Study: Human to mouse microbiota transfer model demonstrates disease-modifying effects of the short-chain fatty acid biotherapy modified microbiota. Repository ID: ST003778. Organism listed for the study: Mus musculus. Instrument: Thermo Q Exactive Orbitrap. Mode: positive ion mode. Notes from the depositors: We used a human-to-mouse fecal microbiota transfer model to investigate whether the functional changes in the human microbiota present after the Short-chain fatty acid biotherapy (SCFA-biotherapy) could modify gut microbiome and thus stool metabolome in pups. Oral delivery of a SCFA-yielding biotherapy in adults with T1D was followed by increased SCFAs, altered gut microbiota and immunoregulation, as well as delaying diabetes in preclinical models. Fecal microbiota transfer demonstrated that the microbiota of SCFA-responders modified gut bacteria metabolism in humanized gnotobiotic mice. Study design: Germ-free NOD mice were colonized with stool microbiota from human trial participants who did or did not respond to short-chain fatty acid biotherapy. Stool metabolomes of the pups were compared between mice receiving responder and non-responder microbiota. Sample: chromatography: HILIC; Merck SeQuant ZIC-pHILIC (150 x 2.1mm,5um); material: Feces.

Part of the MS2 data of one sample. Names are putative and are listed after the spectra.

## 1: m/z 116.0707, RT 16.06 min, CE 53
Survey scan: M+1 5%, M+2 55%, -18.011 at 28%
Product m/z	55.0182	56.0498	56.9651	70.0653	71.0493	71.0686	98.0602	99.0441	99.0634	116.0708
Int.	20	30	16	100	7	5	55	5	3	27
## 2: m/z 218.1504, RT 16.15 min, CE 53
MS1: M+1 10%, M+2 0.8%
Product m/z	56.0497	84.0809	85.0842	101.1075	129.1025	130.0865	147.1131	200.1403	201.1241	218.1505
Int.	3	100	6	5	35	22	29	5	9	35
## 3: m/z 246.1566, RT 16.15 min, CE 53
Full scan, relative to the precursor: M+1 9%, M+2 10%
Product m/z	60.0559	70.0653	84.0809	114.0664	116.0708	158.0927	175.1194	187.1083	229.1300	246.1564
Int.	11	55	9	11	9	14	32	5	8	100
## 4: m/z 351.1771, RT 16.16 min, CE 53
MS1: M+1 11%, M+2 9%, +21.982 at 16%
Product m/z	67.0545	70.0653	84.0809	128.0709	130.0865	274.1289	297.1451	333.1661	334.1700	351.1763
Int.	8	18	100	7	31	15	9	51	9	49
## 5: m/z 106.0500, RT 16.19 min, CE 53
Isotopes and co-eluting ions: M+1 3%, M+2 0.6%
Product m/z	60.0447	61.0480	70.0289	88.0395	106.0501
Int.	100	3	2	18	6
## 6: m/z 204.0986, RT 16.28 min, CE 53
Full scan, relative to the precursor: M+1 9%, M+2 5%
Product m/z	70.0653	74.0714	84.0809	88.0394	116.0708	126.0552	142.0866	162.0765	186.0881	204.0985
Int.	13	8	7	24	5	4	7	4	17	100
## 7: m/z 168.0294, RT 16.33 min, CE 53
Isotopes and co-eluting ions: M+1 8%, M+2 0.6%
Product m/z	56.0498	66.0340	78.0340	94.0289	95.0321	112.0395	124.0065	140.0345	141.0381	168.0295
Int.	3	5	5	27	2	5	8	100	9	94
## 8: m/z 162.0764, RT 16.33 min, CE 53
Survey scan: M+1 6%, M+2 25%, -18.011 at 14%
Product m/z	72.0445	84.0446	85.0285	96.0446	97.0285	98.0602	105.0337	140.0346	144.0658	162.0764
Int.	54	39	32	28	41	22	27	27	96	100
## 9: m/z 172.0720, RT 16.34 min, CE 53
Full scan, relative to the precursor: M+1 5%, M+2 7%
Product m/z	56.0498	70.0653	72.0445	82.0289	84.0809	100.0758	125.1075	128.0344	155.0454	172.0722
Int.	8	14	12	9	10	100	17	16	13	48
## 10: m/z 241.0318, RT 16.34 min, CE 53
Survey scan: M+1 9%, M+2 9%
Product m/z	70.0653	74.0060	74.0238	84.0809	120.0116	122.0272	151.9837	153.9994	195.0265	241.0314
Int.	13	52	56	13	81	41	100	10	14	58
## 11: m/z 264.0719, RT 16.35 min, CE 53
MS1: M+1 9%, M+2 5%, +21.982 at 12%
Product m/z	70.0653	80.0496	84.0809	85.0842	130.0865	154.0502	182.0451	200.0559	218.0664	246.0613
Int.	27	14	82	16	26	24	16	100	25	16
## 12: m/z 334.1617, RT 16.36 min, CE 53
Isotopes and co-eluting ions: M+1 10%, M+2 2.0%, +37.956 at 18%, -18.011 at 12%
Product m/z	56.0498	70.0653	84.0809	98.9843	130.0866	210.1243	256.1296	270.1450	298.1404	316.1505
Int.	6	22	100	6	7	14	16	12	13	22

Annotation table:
1 (116.0707): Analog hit: 5-aminolevulinic acid | NCC(=O)CCC(=O)O | [M+H]+ | delta -15.9949 | -O. Ion C5H10NO2+, neutral C5H9NO2. The link is tentative.
Peak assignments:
55.0182 C3H3O+ loss of C2H7NO
56.0498 C3H6N+ loss of C2H4O2
70.0653 C4H8N+ loss of CH2O2
71.0493 C4H7O+ loss of CH3NO
98.0602 C5H8NO+ loss of H2O
116.0708 C5H10NO2+ precursor
2 (218.1504): Ion formula C9H20N3O3+; adduct and structure open. Class: Carboxylic acids and derivatives.
Peak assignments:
84.0809 C5H10N+
101.1075 C5H13N2+
129.1025 C6H13N2O+ loss of C3H7NO2
130.0865 C6H12NO2+ loss of C3H8N2O
147.1131 C6H15N2O2+ loss of C3H5NO
200.1403 C9H18N3O2+ loss of H2O
201.1241 C9H17N2O3+ loss of NH3
218.1505 C9H20N3O3+ precursor
3 (246.1566): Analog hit: 2-(2-amino-5-carbamimidamidopentanamido)-3-methylpentanoic acid | CCC(C)C(NC(=O)C(N)CCCN=C(N)N)C(=O)O | [M+H]+ | delta -42.0470 | -C3H6. Likely C9H19N5O3, observed as [M+H]+. The link is tentative.
Peak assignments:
70.0653 C4H8N+
84.0809 C5H10N+
114.0664 C4H8N3O+
116.0708 C5H10NO2+
158.0927 C6H12N3O2+ loss of C3H8N2O
175.1194 C6H15N4O2+ loss of C3H5NO
187.1083 C8H15N2O3+ loss of CH5N3
229.1300 C9H17N4O3+ loss of NH3
246.1564 C9H20N5O3+ precursor
4 (351.1771): Ion C14H27N2O8+, likely [M+H]+ of C14H26N2O8; structure open.
Peak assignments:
67.0545 C5H7+
70.0653 C4H8N+
84.0809 C5H10N+
128.0709 C6H10NO2+
130.0865 C6H12NO2+
274.1289 C12H20NO6+ loss of C2H7NO2
297.1451 C14H21N2O5+ loss of 3 H2O
333.1661 C14H25N2O7+ loss of H2O
351.1763 C14H27N2O8+ precursor
5 (106.0500): C3H7NO3, seen as [M+H]+; assigned to SERINE, NC(CO)C(=O)O.
Peak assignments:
60.0447 C2H6NO+ loss of CH2O2
88.0395 C3H6NO2+ loss of H2O
106.0501 C3H8NO3+ precursor
Structure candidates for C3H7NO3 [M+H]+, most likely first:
92% SERINE, NC(CO)C(=O)O
8% none of these
6 (204.0986): Ion C7H14N3O4+, likely [M+H]+ of C7H13N3O4; structure open.
Peak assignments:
70.0653 C4H8N+
84.0809 C5H10N+
88.0394 C3H6NO2+
116.0708 C5H10NO2+ loss of C2H4N2O2
126.0552 C6H8NO2+ loss of CH6N2O2
162.0765 C6H12NO4+ loss of CH2N2
186.0881 C7H12N3O3+ loss of H2O
204.0985 C7H14N3O4+ precursor
Structure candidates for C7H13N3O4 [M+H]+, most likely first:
15% CN(C(=N)N)C(CCC(=O)O)C(=O)O (in silico)
85% none of these
7 (168.0294): Ion formula C7H6NO4+; adduct and structure open. Class: Pyridines and derivatives.
Peak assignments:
66.0340 C4H4N+
78.0340 C5H4N+ loss of C2H2O4
94.0289 C5H4NO+ loss of C2H2O3
112.0395 C5H6NO2+ loss of C2O2
140.0345 C6H6NO3+ loss of CO
168.0295 C7H6NO4+ precursor
8 (162.0764): Ion formula C6H12NO4+; adduct and structure open.
Peak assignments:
72.0445 C3H6NO+ loss of C3H6O3
84.0446 C4H6NO+ loss of C2H6O3
85.0285 C4H5O2+ loss of C2H7NO2
96.0446 C5H6NO+ loss of CH6O3
97.0285 C5H5O2+ loss of CH7NO2
98.0602 C5H8NO+ loss of CH2O2 + H2O
144.0658 C6H10NO3+ loss of H2O
162.0764 C6H12NO4+ precursor
9 (172.0720): Ion C6H10N3O3+, likely [M+H]+ of C6H9N3O3; structure open.
Peak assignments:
56.0498 C3H6N+
70.0653 C4H8N+
72.0445 C3H6NO+
82.0289 C4H4NO+ loss of C2H6N2O2
84.0809 C5H10N+ loss of CN2O3
100.0758 C5H10NO+ loss of CN2O2
128.0344 C5H6NO3+ loss of CH4N2
155.0454 C6H7N2O3+ loss of NH3
172.0722 C6H10N3O3+ precursor
Structure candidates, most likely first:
17% 6-diazo-5-oxo-L-norleucine, [N-]=[N+]=CC(=O)CCC(N)C(=O)O as [M+H]+
6% Acipimox, Cc1cnc(C(=O)O)c[n+]1[O-] as [M+NH4]+
77% none of these
10 (241.0318): [M+H]+ of Cystine (C6H12N2O4S2); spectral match. NC(CSSCC(N)C(=O)O)C(=O)O.
Peak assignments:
74.0060 C2H4NS+
74.0238 C2H4NO2+
120.0116 C3H6NO2S+
122.0272 C3H8NO2S+
151.9837 C3H6NO2S2+ loss of C3H7NO2
153.9994 C3H8NO2S2+ loss of C3H5NO2
195.0265 C5H11N2O2S2+ loss of CH2O2
241.0314 C6H13N2O4S2+ precursor
11 (264.0719): Ion C9H14NO8+, likely [M+H]+ of C9H13NO8; structure open. Class: Carboxylic acids and derivatives.
Peak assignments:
70.0653 C4H8N+
80.0496 C5H6N+
84.0809 C5H10N+
130.0865 C6H12NO2+
154.0502 C7H8NO3+
182.0451 C8H8NO4+ loss of CH6O4
200.0559 C8H10NO5+ loss of CH2O2 + H2O
218.0664 C8H12NO6+ loss of CH2O2
246.0613 C9H12NO7+ loss of H2O
Structure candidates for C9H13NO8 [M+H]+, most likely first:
13% NC(CC(C(=O)O)C(CC(=O)O)C(=O)O)C(=O)O (in silico)
4% 2-[3-(dicarboxymethylamino)propyl]propanedioic acid, O=C(O)C(CCCNC(C(=O)O)C(=O)O)C(=O)O
4% NC(CC(CC(=O)O)(CC(=O)O)C(=O)O)C(=O)O (in silico)
79% none of these
12 (334.1617): Ion C13H24N3O7+, likely [M+H]+ of C13H23N3O7; structure open.
Peak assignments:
56.0498 C3H6N+
70.0653 C4H8N+
84.0809 C5H10N+
130.0866 C6H12NO2+
210.1243 C10H16N3O2+
256.1296 C11H18N3O4+ loss of C2H6O3
270.1450 C12H20N3O4+ loss of CH2O2 + H2O
298.1404 C13H20N3O5+ loss of 2 H2O
316.1505 C13H22N3O6+ loss of H2O
